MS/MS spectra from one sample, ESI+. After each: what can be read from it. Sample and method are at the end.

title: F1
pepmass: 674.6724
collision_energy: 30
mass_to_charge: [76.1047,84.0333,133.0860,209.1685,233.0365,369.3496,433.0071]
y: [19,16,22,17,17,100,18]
No annotation. RT = 21.5 min

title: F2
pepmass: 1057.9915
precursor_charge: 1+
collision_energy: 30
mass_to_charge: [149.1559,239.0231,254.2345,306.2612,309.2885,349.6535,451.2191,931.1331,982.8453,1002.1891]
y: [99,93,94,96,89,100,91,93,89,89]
Unknown. RT = 21.6 min

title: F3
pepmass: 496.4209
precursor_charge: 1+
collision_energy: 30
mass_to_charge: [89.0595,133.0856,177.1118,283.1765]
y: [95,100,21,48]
Ion C26H58NO7+, likely [M+NH4]+ of C26H54O7; structure open. Likely class: Organooxygen compounds. (p = 0.92). RT = 21.6 min.
Possible structures for C26H54O7 [M+NH4]+ (probability): 3,6,9,12,15,18-Hexaoxadotriacontan-1-ol, CCCCCCCCCCCCCCOCCOCCOCCOCCOCCOCCO 30%; CCCCCCCCCCCCC(C)OCCOCCOCCOCCOCCOCCO (in silico) 7%; none of these 63%

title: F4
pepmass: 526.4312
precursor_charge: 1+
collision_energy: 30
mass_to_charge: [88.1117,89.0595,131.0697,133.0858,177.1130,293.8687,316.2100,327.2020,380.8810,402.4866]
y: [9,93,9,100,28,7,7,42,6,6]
annotation: [null,null,"C6H11O3+",null,null,null,null,null,null,null]
Ion C27H60NO8+, likely [M+NH4]+ of C27H56O8; structure open. Likely class: Organooxygen compounds. (p = 0.97). RT = 21.6 min.
Possible structures for C27H56O8 [M+NH4]+ (probability): CCCCCCCCCCCCCOCCOCCOCCOCCOCCOCCOCCO 19%; CCCCCCCCCCCC(C)OCCOCCOCCOCCOCCOCCOCCO (in silico) 10%; none of these 71%

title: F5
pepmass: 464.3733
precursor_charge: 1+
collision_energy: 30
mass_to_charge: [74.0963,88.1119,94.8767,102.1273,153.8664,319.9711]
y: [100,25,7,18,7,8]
annotation: ["C4H12N+","C5H14N+",null,"C6H16N+",null,null]
Composition C28H50NO4+; not identified further. (p = 0.98). RT = 21.5 min

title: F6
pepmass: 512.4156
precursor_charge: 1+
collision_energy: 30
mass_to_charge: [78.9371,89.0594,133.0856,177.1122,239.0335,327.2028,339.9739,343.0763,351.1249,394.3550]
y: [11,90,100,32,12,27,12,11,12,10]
annotation: [null,"C4H9O2+","C6H13O3+","C8H17O4+",null,null,null,null,null,null]
Ion C26H58NO8+, likely [M+NH4]+ of C26H54O8; structure open. Likely class: Organooxygen compounds. (p = 0.93). RT = 21.6 min.
Possible structures for C26H54O8 [M+NH4]+ (probability): Dodecylheptaglycol, CCCCCCCCCCCCOCCOCCOCCOCCOCCOCCOCCO 30%; CCCCCCCCCCC(C)OCCOCCOCCOCCOCCOCCOCCO (in silico) 5%; none of these 65%

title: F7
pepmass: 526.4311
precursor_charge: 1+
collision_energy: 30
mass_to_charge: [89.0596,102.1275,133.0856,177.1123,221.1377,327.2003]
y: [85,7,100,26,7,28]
annotation: [null,null,null,null,null,"C14H31O8+"]
Ion C27H60NO8+, likely [M+NH4]+ of C27H56O8; structure open. Likely class: Organooxygen compounds. (p = 0.98). RT = 21.5 min.
Possible structures for C27H56O8 [M+NH4]+ (probability): CCCCCCCCCCCCCOCCOCCOCCOCCOCCOCCOCCO 19%; CCCCCCCCCCCC(C)OCCOCCOCCOCCOCCOCCOCCO (in silico) 10%; none of these 71%

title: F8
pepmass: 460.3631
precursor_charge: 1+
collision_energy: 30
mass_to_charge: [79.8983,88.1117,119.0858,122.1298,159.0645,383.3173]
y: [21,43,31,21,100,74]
annotation: [null,null,"C9H11+",null,"C7H11O4+",null]
Composition C25H50NO6+; not identified further. (p = 0.96). RT = 21.5 min

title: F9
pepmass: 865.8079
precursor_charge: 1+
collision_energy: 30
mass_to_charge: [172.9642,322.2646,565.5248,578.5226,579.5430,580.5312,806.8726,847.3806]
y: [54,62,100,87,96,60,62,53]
Unknown. RT = 21.5 min

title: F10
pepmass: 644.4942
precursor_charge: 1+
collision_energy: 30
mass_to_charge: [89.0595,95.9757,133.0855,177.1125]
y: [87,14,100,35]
annotation: ["C4H9O2+",null,"C6H13O3+","C8H17O4+"]
Ion C32H70NO11+, likely [M+NH4]+ of C32H66O11; structure open. Likely class: Organooxygen compounds. (p = 0.97). RT = 21.5 min.
Possible structures for C32H66O11 [M+NH4]+ (probability): CCCCCCCCCCCCOCCOCCOCCOCCOCCOCCOCCOCCOCCOCCO 45%; CCCCCCCCCCCCC(O)COCCOCCOCCOCCOCCOCCOCCOCCOCCO 3%; none of these 52%

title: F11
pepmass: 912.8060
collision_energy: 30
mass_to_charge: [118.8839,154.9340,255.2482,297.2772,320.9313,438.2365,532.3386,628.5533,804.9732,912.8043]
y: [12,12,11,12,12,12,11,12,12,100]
Not annotated. RT = 21.6 min

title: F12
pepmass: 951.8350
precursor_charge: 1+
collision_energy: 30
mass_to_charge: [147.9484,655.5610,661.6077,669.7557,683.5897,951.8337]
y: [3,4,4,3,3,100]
Unassigned. RT = 21.6 min

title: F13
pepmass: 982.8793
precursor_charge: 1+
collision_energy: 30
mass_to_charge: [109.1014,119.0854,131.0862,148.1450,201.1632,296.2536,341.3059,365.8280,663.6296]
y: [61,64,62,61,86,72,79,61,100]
annotation: ["C8H13+","C9H11+","C10H11+",null,"C15H21+",null,null,null,"C46H81NO+•"]
Composition C63H116NO6+; not identified further. Likely class: Glycerolipids. (p = 0.93). RT = 21.6 min

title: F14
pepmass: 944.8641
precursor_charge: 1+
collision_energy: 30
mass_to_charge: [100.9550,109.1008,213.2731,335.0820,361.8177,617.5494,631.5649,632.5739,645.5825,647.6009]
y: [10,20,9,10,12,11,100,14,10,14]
annotation: [null,"C8H13+",null,null,null,"C40H73O4+","C41H75O4+","C41H76O4+•",null,null]
Lipid: TG 57:3 (C60H110O6, [M+NH4]+). Sum composition; the individual chains are not resolved. RT = 21.6 min

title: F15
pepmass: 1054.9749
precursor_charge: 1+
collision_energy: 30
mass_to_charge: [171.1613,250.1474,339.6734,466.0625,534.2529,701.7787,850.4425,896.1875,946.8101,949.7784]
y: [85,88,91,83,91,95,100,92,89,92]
Unknown. RT = 21.5 min

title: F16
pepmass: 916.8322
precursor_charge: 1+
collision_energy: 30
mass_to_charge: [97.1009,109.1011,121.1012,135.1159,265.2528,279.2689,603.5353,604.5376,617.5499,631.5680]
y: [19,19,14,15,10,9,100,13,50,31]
annotation: ["C7H13+","C8H13+","C9H13+","C10H15+","C18H33O+",null,"C39H71O4+",null,"C40H73O4+",null]
Best ion formula, uncertain: C58H110NO6+. RT = 21.5 min

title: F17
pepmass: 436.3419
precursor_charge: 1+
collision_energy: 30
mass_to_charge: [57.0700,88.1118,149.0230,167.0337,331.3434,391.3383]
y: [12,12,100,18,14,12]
annotation: ["C4H9+",null,"C8H5O3+","C8H7O4+",null,null]
Ion C26H46NO4+, likely [M+NH4]+ of C26H42O4; structure open. Likely class: Benzene and substituted derivatives. (p = 0.95). RT = 21.5 min.
Possible structures for C26H42O4 [M+NH4]+ (probability): Dinonyl phthalate, CCCCCCCCCOC(=O)c1ccccc1C(=O)OCCCCCCCCC 10%; bis(2-ethylheptyl) benzene-1,2-dicarboxylate, CCCCCC(CC)COC(=O)c1ccccc1C(=O)OCC(CC)CCCCC 5%; Di(2,6-dimethyl-4-heptyl) phthalate, CC(C)CC(CC(C)C)OC(=O)c1ccccc1C(=O)OC(CC(C)C)CC(C)C 5%; dinonan-2-yl benzene-1,3-dicarboxylate, CCCCCCCC(C)OC(=O)c1cccc(C(=O)OC(C)CCCCCCC)c1 4%; none of these 76%

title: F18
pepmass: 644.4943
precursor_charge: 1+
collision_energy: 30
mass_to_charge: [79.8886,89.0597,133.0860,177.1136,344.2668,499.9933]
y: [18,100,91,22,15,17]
annotation: [null,"C4H9O2+","C6H13O3+","C11H15NO+•",null,null]
Composition C32H70NO11+; not identified further. Likely class: Organooxygen compounds. (p = 0.96). RT = 21.6 min

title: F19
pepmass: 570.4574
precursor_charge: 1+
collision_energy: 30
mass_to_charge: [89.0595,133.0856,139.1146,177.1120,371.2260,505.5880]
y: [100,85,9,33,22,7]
annotation: ["C4H9O2+","C6H13O3+",null,"C8H17O4+","C16H35O9+",null]
Ion C29H64NO9+, likely [M+NH4]+ of C29H60O9; structure open. Likely class: Organooxygen compounds. (p = 0.95). RT = 21.5 min.
Possible structures for C29H60O9 [M+NH4]+ (probability): CCCCCCCCCCCC(C)OCCOCCOCCOCCOCCOCCOCCOCCO 26%; CCCCCCCCCCCCCOCCOCCOCCOCCOCCOCCOCCOCCO 14%; CCCCCCCCCCC(CC)OCCOCCOCCOCCOCCOCCOCCOCCO (in silico) 4%; CCCCCCC(CCCCCC)OCCOCCOCCOCCOCCOCCOCCOCCO (in silico) 3%; none of these 53%

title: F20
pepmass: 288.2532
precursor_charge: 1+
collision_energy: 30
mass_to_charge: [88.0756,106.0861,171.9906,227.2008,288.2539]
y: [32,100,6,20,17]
annotation: ["C4H10NO+","C4H12NO2+",null,"C14H27O2+","C16H34NO3+ (precursor)"]
Lauryl diethanolamide, CCCCCCCCCCCC(=O)N(CCO)CCO or a close isomer (C16H33NO3, [M+H]+). Likely class: Fatty Acyls. (p = 0.99). RT = 21.6 min.
Possible structures for C16H33NO3 [M+H]+ (probability): Lauryl diethanolamide, CCCCCCCCCCCC(=O)N(CCO)CCO 16%; none of these 84%

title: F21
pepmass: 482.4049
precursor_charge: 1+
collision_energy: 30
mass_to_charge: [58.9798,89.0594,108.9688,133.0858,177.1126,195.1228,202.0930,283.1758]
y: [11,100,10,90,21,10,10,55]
annotation: [null,null,null,null,null,"C8H19O5+",null,null]
Ion C25H56NO7+, likely [M+NH4]+ of C25H52O7; structure open. Likely class: Organooxygen compounds. (p = 0.92). RT = 21.5 min.
Possible structures for C25H52O7 [M+NH4]+ (probability): CCCCCCCCCCCCCOCCOCCOCCOCCOCCOCCO 28%; CCCCCCCCCCCC(C)OCCOCCOCCOCCOCCOCCO (in silico) 6%; none of these 66%

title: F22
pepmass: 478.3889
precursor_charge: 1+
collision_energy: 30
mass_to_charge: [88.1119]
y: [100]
annotation: ["C5H14N+"]
Composition C29H52NO4+; not identified further. Likely class: Steroids and steroid derivatives. (p = 0.93). RT = 21.5 min

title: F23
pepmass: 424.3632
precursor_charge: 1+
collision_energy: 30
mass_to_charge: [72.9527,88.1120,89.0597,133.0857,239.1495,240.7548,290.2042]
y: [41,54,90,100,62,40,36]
Composition C22H50NO6+; not identified further. Likely class: Organooxygen compounds. (p = 1.00). RT = 21.5 min

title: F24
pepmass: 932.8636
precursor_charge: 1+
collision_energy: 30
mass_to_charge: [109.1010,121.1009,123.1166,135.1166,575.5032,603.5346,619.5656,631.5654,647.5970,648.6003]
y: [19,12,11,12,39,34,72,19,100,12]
annotation: ["C8H13+","C9H13+","C9H15+","C10H15+","C37H67O4+","C39H71O4+","C40H75O4+","C41H75O4+","C42H79O4+",null]
[M+NH4]+ of TG 56:2, C59H110O6 (rule-based lipid annotation). RT = 21.6 min

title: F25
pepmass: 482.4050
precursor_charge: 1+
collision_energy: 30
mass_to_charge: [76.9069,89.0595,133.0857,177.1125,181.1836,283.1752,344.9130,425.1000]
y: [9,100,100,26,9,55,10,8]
annotation: [null,null,null,null,null,"C12H27O7+",null,null]
Ion C25H56NO7+, likely [M+NH4]+ of C25H52O7; structure open. Likely class: Organooxygen compounds. (p = 0.92). RT = 21.6 min.
Possible structures for C25H52O7 [M+NH4]+ (probability): CCCCCCCCCCCCCOCCOCCOCCOCCOCCOCCO 28%; CCCCCCCCCCCC(C)OCCOCCOCCOCCOCCOCCO (in silico) 6%; none of these 66%

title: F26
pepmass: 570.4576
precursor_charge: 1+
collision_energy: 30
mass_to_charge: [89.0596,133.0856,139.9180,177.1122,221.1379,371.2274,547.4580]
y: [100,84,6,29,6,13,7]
annotation: ["C4H9O2+","C6H13O3+",null,"C8H17O4+","C10H21O5+","C16H35O9+",null]
Ion C29H64NO9+, likely [M+NH4]+ of C29H60O9; structure open. Likely class: Organooxygen compounds. (p = 0.95). RT = 21.6 min.
Possible structures for C29H60O9 [M+NH4]+ (probability): CCCCCCCCCCCC(C)OCCOCCOCCOCCOCCOCCOCCOCCO 26%; CCCCCCCCCCCCCOCCOCCOCCOCCOCCOCCOCCOCCO 14%; CCCCCCCCCCC(CC)OCCOCCOCCOCCOCCOCCOCCOCCO (in silico) 4%; CCCCCCC(CCCCCC)OCCOCCOCCOCCOCCOCCOCCOCCO (in silico) 3%; none of these 53%

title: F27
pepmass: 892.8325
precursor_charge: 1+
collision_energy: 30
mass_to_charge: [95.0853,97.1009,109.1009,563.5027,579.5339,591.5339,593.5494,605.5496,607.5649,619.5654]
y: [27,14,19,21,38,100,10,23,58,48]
annotation: ["C7H11+","C7H13+","C8H13+","C36H67O4+","C37H71O4+","C38H71O4+","C38H73O4+","C39H73O4+","C39H75O4+","C40H75O4+"]
triacylglycerol; TG 53:1; C56H106O6; [M+NH4]+. RT = 21.5 min

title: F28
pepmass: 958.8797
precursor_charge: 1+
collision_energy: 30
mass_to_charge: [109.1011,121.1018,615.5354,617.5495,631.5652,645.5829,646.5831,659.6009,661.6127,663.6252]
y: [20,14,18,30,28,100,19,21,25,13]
annotation: ["C8H13+","C9H13+",null,"C40H73O4+","C41H75O4+",null,null,null,"C43H81O4+",null]
Level 3: TG 58:3 | C61H112O6 | [M+NH4]+. Sum composition; the individual chains are not resolved. RT = 21.6 min

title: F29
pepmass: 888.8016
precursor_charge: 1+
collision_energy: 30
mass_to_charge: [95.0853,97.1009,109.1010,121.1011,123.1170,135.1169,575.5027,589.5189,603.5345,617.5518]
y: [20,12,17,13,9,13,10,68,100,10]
annotation: ["C7H11+","C7H13+","C8H13+","C9H13+","C9H15+","C10H15+","C37H67O4+","C38H69O4+","C39H71O4+",null]
[M+NH4]+ of C56H102O6. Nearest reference: TG 53:3; the fit is partial. Only the total of carbons and double bonds is known. (triacylglycerol). RT = 21.6 min

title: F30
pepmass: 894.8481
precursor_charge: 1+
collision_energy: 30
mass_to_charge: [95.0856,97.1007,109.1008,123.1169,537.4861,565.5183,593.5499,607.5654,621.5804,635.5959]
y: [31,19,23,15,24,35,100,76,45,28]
annotation: ["C7H11+","C7H13+","C8H13+","C9H15+","C34H65O4+","C36H69O4+","C38H73O4+","C39H75O4+","C40H77O4+","C41H79O4+"]
[M+NH4]+ of TG 53:0, C56H108O6 (rule-based lipid annotation). Sum composition; the individual chains are not resolved. RT = 21.6 min

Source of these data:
Acquired on: Thermo Orbitrap ID-X Tribrid
Study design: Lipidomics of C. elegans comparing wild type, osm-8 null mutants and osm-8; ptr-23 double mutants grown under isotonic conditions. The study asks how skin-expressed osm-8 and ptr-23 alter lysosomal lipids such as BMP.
Method: positive mode lipidomics, C18
Run type: pooled QC
This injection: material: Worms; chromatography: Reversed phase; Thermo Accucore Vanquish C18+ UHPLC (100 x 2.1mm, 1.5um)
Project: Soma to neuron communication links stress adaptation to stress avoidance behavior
